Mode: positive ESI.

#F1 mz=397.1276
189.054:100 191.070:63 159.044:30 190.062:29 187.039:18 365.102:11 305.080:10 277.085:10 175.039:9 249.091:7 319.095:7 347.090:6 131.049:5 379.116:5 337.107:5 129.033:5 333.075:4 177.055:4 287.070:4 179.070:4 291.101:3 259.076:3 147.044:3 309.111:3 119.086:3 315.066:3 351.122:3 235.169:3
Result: Composition C22H21O7+; not identified further. Estimated probability 0.97. Retention 3.5 min.
Chance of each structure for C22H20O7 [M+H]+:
Preussomerin YT2, COC1CCC23Oc4cccc5c4C(Oc4ccc(O)c1c42)(O3)C(OC)CC5=O, p=13%
COC(=O)C1=COC2OC3C(=Cc4ccc(C)c(OC)c4)C(=O)OC34C=CC1C24, p=3%
something else, p=84%
Peaks:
129.033: C9H5O+
131.049: C9H7O+
159.044: C10H7O2+
175.039: C10H7O3+
187.039: C11H7O3+
189.054: C11H9O3+
190.062: C11H10O3+•
191.070: C11H11O3+
249.091: C17H13O2+
277.085: C18H13O3+
337.107: C20H17O5+
365.102: C21H17O6+

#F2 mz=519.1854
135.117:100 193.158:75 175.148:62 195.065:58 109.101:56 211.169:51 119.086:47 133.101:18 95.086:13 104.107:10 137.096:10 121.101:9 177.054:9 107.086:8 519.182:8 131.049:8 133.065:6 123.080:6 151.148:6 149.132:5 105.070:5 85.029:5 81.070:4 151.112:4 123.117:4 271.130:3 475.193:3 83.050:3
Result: Composition C26H31O11+; not identified further. This ion alone may not settle the call. Estimated probability 0.94. Retention 3.4 min.
Peaks:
81.070: C6H9+
85.029: C4H5O2+
95.086: C7H11+
105.070: C8H9+
107.086: C8H11+
109.101: C8H13+
119.086: C9H11+
121.101: C9H13+
123.080: C8H11O+
131.049: C9H7O+
133.065: C9H9O+
133.101: C10H13+
135.117: C10H15+
137.096: C9H13O+
149.132: C11H17+
151.148: C11H19+
175.148: C13H19+
177.054: C10H9O3+
193.158: C13H21O+
195.065: C10H11O4+
211.169: C13H23O2+
519.182: C26H31O11+ (precursor)

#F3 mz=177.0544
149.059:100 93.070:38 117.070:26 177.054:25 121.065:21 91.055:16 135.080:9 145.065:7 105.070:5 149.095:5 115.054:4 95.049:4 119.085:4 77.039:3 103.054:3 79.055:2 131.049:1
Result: Composition C10H9O3+; not identified further. Class: Benzofurans. Estimated probability 1.00. Retention 3.5 min.
Peaks:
91.055: C7H7+
93.070: C7H9+
105.070: C8H9+
115.054: C9H7+
121.065: C8H9O+
149.059: C9H9O2+
177.054: C10H9O3+ (precursor)

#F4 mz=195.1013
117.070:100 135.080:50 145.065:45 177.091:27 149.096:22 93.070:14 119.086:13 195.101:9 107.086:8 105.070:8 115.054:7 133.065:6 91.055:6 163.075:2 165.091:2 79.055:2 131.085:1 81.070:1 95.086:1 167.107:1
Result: Composition C11H15O3+; not identified further. May be an in-source fragment. Estimated probability 1.00. Retention 3.5 min.
Peaks:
91.055: C7H7+
93.070: C7H9+
105.070: C8H9+
107.086: C8H11+
115.054: C9H7+
117.070: C9H9+
119.086: C9H11+
133.065: C9H9O+
135.080: C9H11O+
145.065: C10H9O+
149.096: C10H13O+
177.091: C11H13O2+
195.101: C11H15O3+ (precursor)

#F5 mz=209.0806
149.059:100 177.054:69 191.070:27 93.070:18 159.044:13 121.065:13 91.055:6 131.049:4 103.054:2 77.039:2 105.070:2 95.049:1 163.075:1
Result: Composition C11H13O4+; not identified further. Estimated probability 1.00. Retention 3.4 min.
Peaks:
91.055: C7H7+
93.070: C7H9+
121.065: C8H9O+
149.059: C9H9O2+
159.044: C10H7O2+
177.054: C10H9O3+
191.070: C11H11O3+

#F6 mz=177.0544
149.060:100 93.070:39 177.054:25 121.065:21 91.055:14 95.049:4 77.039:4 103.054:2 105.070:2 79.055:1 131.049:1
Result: Composition C10H9O3+; not identified further. Class: Benzofurans. Estimated probability 1.00. Retention 3.4 min.
Peaks:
91.055: C7H7+
93.070: C7H9+
121.065: C8H9O+
149.060: C9H9O2+
177.054: C10H9O3+ (precursor)

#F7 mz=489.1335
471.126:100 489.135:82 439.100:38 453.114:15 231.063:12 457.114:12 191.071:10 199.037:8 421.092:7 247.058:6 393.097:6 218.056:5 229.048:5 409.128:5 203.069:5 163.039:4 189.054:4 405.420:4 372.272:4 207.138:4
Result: The ion is best explained as C19H16F3N10O3+. Retention 3.5 min.
Peaks:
163.039: C9H7O3+
229.048: C6H6FN6O3+
409.128: C17H14FN10O2+
439.100: C18H10F3N10O+
453.114: C19H12F3N10O+
471.126: C19H14F3N10O2+
489.135: C19H16F3N10O3+ (precursor)

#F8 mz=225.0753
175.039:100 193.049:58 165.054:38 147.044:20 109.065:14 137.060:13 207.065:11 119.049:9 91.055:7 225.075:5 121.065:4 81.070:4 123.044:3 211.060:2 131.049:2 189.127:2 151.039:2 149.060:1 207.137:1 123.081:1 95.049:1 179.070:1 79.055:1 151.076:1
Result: Composition C11H13O5+; not identified further. Estimated probability 1.00. Retention 3.4 min.
Peaks:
91.055: C7H7+
109.065: C7H9O+
119.049: C8H7O+
121.065: C8H9O+
137.060: C8H9O2+
147.044: C9H7O2+
165.054: C9H9O3+
175.039: C10H7O3+
193.049: C10H9O4+
207.065: C11H11O4+
225.075: C11H13O5+ (precursor)

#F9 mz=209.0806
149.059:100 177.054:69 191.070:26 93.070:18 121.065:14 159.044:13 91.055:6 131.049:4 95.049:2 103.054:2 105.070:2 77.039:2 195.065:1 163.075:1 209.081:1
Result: Composition C11H13O4+; not identified further. Estimated probability 1.00. Retention 3.5 min.
Peaks:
91.055: C7H7+
93.070: C7H9+
121.065: C8H9O+
149.059: C9H9O2+
159.044: C10H7O2+
177.054: C10H9O3+
191.070: C11H11O3+
209.081: C11H13O4+ (precursor)

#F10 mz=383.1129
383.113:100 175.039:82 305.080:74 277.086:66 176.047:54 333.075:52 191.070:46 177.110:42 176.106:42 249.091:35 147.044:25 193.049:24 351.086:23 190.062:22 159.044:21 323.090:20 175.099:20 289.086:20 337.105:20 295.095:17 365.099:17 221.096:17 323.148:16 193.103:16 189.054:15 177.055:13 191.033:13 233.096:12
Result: Composition C21H19O7+; not identified further. Estimated probability 1.00. Retention 3.5 min.
Peaks:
147.044: C9H7O2+
159.044: C10H7O2+
175.039: C10H7O3+
176.047: C10H8O3+•
177.055: C10H9O3+
189.054: C11H9O3+
190.062: C11H10O3+•
191.033: C10H7O4+
191.070: C11H11O3+
193.049: C10H9O4+
221.096: C16H13O+
233.096: C17H13O+
249.091: C17H13O2+
277.086: C18H13O3+
289.086: C19H13O3+
351.086: C20H15O6+
383.113: C21H19O7+ (precursor)

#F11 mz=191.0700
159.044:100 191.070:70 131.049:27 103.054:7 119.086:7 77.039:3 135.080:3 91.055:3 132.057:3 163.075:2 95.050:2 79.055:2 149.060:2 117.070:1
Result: Composition C11H11O3+; not identified further. Estimated probability 1.00. Retention 3.4 min.
Peaks:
103.054: C8H7+
119.086: C9H11+
131.049: C9H7O+
159.044: C10H7O2+
191.070: C11H11O3+ (precursor)

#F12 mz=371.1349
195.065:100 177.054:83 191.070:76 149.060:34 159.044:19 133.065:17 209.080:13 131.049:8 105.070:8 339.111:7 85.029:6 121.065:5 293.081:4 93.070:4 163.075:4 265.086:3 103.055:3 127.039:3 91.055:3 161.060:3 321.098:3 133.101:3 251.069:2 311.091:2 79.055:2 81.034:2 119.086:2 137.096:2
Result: Composition C17H23O9+; not identified further. Estimated probability 0.99. Retention 3.5 min.
Peaks:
85.029: C4H5O2+
105.070: C8H9+
121.065: C8H9O+
131.049: C9H7O+
133.065: C9H9O+
149.060: C9H9O2+
159.044: C10H7O2+
177.054: C10H9O3+
191.070: C11H11O3+
195.065: C10H11O4+
209.080: C11H13O4+

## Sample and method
Sample origin: Stachytarpheta cayennensis
Instrument: Q Exactive
Preparation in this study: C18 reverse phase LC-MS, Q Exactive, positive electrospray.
Latitude and longitude as deposited: 21.59 N, 157.96 W
Material: plant
Method: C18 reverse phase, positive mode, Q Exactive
Extract: methanol-water (4:1)
Dataset: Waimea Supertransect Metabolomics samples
